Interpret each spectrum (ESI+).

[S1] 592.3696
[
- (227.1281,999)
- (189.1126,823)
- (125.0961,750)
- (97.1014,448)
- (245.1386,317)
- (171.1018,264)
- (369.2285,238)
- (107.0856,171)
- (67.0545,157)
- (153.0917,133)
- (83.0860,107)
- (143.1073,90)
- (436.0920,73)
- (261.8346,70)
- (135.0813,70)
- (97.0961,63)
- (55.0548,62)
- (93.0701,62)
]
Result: Assigned ions: 227.1281 C12H19O4+, 189.1126 C9H17O4+, 125.0961 C8H13O+. C29H54NO11+; most likely C29H50O11 as [M+NH4]+. No structure assigned. Estimated probability 0.95. It comes off at 4.8 min.

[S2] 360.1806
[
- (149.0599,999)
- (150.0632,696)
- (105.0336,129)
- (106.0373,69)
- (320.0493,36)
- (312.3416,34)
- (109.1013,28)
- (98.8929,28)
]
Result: Not annotated. It comes off at 5.0 min.

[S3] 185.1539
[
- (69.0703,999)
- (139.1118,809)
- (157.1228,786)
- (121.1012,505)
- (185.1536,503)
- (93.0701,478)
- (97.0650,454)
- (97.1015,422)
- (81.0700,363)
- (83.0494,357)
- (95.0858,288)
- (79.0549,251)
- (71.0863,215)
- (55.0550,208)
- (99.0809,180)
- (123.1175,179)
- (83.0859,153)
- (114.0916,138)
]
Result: Assigned ions: 157.1228 C9H17O2+, 139.1118 C9H15O+, 121.1012 C9H13+, 97.0650 C6H9O+, 93.0701 C7H9+, 69.0703 C5H9+. Composition C11H21O2+; not identified further. Estimated probability 0.99. It comes off at 5.0 min.

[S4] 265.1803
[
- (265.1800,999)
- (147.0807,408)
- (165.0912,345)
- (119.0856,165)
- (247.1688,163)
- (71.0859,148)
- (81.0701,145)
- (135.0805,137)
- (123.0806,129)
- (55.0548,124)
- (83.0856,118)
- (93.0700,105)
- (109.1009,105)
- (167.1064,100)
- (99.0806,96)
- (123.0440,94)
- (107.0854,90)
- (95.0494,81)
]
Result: Assigned ions: 247.1688 C16H23O2+, 165.0912 C10H13O2+, 147.0807 C10H11O+, 119.0856 C9H11+, 81.0701 C6H9+, 71.0859 C5H11+. Composition C16H25O3+; not identified further. Estimated probability 0.98. It comes off at 5.1 min.

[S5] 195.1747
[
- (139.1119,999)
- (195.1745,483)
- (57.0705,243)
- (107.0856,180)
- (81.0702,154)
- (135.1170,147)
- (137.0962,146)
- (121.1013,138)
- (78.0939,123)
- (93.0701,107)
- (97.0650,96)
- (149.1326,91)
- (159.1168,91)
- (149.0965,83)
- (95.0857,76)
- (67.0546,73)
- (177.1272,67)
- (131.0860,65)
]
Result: Assigned ions: 139.1119 C9H15O+, 107.0856 C8H11+, 57.0705 C4H9+. Composition C13H23O+; not identified further. Estimated probability 1.00. It comes off at 5.2 min.

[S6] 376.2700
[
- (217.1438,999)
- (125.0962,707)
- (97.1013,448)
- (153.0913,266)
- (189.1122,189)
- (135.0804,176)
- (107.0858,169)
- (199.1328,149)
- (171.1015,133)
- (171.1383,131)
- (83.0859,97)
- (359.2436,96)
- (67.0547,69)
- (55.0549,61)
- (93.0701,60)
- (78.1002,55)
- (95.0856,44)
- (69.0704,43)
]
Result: Main product ions: 217.1438 C11H21O4+, 189.1122 C9H17O4+, 153.0913 C9H13O2+, 135.0804 C9H11O+, 125.0962 C8H13O+, 97.1013 C7H13+. C19H38NO6+; most likely C19H34O6 as [M+NH4]+. No structure assigned. Estimated probability 0.97. It comes off at 5.2 min.
Ranked candidates for C19H34O6 [M+NH4]+: CCOC(=O)CCCCCCCC(=O)OCCCCCCCC(=O)O (in silico), p=0.17; CCOC(=O)CCCCCCCOC(=O)CCCCCCCC(=O)O (in silico), p=0.03; other, p=0.80

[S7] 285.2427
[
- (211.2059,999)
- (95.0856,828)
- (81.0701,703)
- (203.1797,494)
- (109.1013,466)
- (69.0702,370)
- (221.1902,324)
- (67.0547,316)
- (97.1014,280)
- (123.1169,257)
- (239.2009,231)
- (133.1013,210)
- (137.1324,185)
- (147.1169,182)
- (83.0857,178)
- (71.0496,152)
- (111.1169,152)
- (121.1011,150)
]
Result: Fragments: 109.1013 C8H13+, 95.0856 C7H11+, 81.0701 C6H9+. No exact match. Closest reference: FA 18:1 ([M+H]+ 283.2632), shifted by +1.9793 (+O -CH2). That gives C17H32O3 ([M+H]+). The link is tentative. It comes off at 5.2 min.

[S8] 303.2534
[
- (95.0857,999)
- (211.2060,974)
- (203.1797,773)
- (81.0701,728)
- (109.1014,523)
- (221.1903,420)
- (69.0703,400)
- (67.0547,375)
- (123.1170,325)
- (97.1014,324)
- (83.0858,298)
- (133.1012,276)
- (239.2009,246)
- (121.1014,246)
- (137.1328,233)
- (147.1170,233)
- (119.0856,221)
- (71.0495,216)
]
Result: Assigned ions: 211.2060 C14H27O+, 95.0857 C7H11+. C17H35O4+; most likely C17H34O4 as [M+H]+. No structure assigned. Likely class: Fatty Acyls. Estimated probability 0.98. It comes off at 5.3 min.

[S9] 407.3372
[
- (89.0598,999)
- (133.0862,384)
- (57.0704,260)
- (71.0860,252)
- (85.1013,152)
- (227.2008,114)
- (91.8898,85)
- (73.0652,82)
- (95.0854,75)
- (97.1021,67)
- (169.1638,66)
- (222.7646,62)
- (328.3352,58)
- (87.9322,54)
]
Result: Assigned ions: 97.1021 C7H13+, 95.0854 C7H11+, 85.1013 C6H13+, 73.0652 C4H9O+, 71.0860 C5H11+, 57.0704 C4H9+. Composition C22H47O6+; not identified further. Estimated probability 1.00. It comes off at 5.3 min.

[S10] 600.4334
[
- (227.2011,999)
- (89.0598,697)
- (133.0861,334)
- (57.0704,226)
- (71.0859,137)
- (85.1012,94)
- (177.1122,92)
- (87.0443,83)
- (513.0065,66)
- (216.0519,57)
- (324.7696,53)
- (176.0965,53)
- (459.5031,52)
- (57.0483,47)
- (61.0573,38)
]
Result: Fragment formulas: 227.2011 C14H27O2+, 133.0861 C6H13O3+, 89.0598 C4H9O2+, 57.0704 C4H9+. C29H62NO11+; most likely C29H58O11 as [M+NH4]+. No structure assigned. Estimated probability 0.92. It comes off at 5.3 min.
Ranked candidates for C29H58O11 [M+NH4]+: CCCCCCCCCCOCCOCCOCCOCCOCCOCCOCCOCCOCCC(=O)O, p=0.30; CCCCCCCCCCOCCOCCOCCOCCOCCOCCOCCOCCOCC(=O)OC, p=0.07; other, p=0.63

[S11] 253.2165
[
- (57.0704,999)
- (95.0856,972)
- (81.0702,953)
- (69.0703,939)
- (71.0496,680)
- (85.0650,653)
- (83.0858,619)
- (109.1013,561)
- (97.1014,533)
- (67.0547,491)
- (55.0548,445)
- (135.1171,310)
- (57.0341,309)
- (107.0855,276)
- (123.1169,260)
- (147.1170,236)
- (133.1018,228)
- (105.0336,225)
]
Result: Fragment formulas: 95.0856 C7H11+, 81.0702 C6H9+, 57.0704 C4H9+. Composition C16H29O2+; not identified further. Likely class: Fatty Acyls. Estimated probability 1.00. It comes off at 5.3 min.

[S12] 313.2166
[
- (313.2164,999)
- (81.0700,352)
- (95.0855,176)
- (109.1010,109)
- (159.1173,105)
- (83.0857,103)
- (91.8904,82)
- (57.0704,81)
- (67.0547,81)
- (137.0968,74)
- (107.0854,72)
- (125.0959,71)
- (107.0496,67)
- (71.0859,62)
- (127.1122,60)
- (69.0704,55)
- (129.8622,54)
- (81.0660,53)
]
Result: Main product ions: 159.1173 C12H15+, 109.1010 C8H13+, 95.0855 C7H11+, 83.0857 C6H11+, 81.0700 C6H9+, 57.0704 C4H9+. Composition C21H29O2+; not identified further. Estimated probability 0.96. It comes off at 5.4 min.
Ranked candidates for C21H28O2 [M+H]+: CC1(OC(=O)C2CC3CC2C2C4C=CC(C4)C32)CC2CCC1C2, p=0.16; CC1(OC(=O)C2CC3C=CC2C3)CC2CC1C1C3CCC(C3)C21, p=0.09; CC(=O)OC1CCC2C3CCc4cc(C)ccc4C3CCC12C, p=0.08; CC1(C(=O)OC2CC3CC2C2C4CCC(C4)C32)CC2C=CC1C2, p=0.07; other, p=0.60

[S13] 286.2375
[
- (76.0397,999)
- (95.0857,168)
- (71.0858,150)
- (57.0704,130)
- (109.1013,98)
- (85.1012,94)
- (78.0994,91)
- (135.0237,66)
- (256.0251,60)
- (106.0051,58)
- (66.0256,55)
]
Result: Main product ions: 95.0857 C7H11+, 76.0397 C2H6NO2+. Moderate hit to Gly-C14:0, CCCCCCCCCCCCCC(=O)NCC(=O)O; C16H31NO3 as [M+H]+. The formula is firmer than the structure. The spectrum does not place double bonds or branches. It comes off at 5.5 min.

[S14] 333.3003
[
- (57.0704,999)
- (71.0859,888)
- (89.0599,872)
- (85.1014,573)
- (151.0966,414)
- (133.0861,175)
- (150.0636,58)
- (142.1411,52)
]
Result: Fragments: 71.0859 C5H11+, 57.0704 C4H9+. Composition C19H41O4+; not identified further. Estimated probability 1.00. It comes off at 5.9 min.

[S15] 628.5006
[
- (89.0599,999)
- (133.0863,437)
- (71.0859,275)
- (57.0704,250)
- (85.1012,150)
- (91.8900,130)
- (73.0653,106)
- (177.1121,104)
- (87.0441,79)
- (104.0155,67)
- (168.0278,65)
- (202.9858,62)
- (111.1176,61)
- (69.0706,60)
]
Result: Assigned ions: 133.0863 C6H13O3+, 89.0599 C4H9O2+, 85.1012 C6H13+, 73.0653 C4H9O+, 71.0859 C5H11+, 57.0704 C4H9+. C32H70NO10+; most likely C32H66O10 as [M+NH4]+. No structure assigned. Estimated probability 0.95. It comes off at 6.0 min.
Ranked candidates for C32H66O10 [M+NH4]+: CCCCCCCCCCCCCCOCCOCCOCCOCCOCCOCCOCCOCCOCCO, p=0.50; other, p=0.50

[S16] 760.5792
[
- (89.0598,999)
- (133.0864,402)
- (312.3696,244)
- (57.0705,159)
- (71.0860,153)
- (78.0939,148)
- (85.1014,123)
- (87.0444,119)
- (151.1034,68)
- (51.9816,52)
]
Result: Fragments: 133.0864 C6H13O3+, 89.0598 C4H9O2+, 71.0860 C5H11+, 57.0705 C4H9+. C38H82NO13+; most likely C38H78O13 as [M+NH4]+. No structure assigned. Likely class: Organooxygen compounds. Estimated probability 0.92. It comes off at 6.3 min.
Ranked candidates for C38H78O13 [M+NH4]+: CCCCCCCCCCCCCCOCCOCCOCCOCCOCCOCCOCCOCCOCCOCCOCCOCCO, p=0.46; CCCCCCCCCCCCOCCOCCOCCOCCOCCOCCOCCOCCOCCOCCOCCOCCOCC, p=0.04; other, p=0.50

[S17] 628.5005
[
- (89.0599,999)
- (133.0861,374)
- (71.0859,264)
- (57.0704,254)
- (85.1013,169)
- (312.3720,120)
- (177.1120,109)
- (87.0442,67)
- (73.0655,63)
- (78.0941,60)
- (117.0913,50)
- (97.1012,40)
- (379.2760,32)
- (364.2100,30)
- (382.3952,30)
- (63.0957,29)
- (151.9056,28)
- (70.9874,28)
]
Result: Main product ions: 133.0861 C6H13O3+, 89.0599 C4H9O2+. C32H70NO10+; most likely C32H66O10 as [M+NH4]+. No structure assigned. Estimated probability 0.95. It comes off at 6.4 min.
Ranked candidates for C32H66O10 [M+NH4]+: CCCCCCCCCCCCCCOCCOCCOCCOCCOCCOCCOCCOCCOCCO, p=0.50; other, p=0.50

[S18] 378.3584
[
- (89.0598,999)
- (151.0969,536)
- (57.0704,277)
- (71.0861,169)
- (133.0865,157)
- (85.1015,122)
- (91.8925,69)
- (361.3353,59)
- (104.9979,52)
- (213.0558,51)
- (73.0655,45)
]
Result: Peaks explained: 151.0969 C6H15O4+, 85.1015 C6H13+, 73.0655 C4H9O+, 71.0861 C5H11+, 57.0704 C4H9+. C21H48NO4+; most likely C21H44O4 as [M+NH4]+. No structure assigned. Likely class: Organooxygen compounds. Estimated probability 0.96. It comes off at 6.9 min.
Ranked candidates for C21H44O4 [M+NH4]+: 2-[2-(2-pentadecoxyethoxy)ethoxy]ethanol, CCCCCCCCCCCCCCCOCCOCCOCCO, p=0.57; other, p=0.43

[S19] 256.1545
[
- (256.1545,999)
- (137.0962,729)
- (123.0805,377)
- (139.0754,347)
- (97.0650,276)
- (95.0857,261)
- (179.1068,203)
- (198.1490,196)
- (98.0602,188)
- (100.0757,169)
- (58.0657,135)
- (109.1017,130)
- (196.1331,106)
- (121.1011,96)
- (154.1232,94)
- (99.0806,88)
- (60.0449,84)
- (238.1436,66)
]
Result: Best ion formula, uncertain: C13H22NO4+. Estimated probability 0.81. It comes off at 10.2 min.

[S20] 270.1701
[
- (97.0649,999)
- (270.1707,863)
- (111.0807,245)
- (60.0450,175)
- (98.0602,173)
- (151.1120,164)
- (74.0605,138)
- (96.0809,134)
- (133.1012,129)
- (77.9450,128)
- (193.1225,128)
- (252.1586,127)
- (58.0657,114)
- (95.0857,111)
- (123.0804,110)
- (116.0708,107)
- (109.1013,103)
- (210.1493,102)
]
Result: Main product ions: 111.0807 C7H11O+, 97.0649 C6H9O+. Composition C14H24NO4+; not identified further. Estimated probability 0.97. It comes off at 10.2 min.

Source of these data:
Species: Homo sapiens
MS platform: Q Exactive
Material: skin swab
Data set: Pharm vs Control Skin study
